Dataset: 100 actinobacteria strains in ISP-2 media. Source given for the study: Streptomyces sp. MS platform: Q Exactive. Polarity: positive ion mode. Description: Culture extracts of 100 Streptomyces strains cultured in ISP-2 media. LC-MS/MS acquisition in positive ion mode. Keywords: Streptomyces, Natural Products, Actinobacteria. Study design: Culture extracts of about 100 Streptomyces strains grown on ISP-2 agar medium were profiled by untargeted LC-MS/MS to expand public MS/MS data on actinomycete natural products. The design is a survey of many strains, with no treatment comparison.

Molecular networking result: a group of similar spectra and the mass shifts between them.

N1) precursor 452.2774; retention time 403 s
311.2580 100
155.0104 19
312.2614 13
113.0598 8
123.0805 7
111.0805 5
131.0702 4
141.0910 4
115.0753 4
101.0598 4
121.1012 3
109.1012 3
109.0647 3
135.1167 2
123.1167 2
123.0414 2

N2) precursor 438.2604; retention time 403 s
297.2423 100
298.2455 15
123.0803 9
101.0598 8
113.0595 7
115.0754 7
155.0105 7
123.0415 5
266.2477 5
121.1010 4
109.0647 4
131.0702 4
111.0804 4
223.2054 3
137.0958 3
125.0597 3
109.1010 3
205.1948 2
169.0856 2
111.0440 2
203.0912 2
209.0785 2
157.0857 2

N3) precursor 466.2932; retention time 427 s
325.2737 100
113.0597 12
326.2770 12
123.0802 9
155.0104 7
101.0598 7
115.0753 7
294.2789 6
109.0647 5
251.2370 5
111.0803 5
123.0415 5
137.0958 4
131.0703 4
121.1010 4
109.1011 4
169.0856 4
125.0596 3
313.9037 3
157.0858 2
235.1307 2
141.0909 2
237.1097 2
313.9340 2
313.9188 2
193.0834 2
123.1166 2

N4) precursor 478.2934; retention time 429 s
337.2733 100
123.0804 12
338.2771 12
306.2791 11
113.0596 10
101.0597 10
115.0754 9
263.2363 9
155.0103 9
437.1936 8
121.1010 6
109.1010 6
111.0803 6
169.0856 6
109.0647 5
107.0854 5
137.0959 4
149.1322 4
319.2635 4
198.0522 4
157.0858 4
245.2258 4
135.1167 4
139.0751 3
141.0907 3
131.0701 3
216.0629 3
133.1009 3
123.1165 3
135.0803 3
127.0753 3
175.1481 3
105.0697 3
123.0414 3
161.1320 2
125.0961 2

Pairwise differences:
N3 = N1 +CH2 (14.0157)
N3 = N2 +C2H4 (28.0327)
N4 = N3 +C (12.0002)

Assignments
N3: Level 3: LPE 17:1 | C22H44NO7P | [M+H]+. The chain is known only by its carbons and double bonds.
N1: [M+H]+ of LPE 16:1, C21H42NO7P (rule-based lipid annotation).
N2: lysophosphatidylethanolamine; LPE 15:1; C20H40NO7P; [M+H]+.
N4: Level 3: LPE 18:2 | C23H44NO7P | [M+H]+.
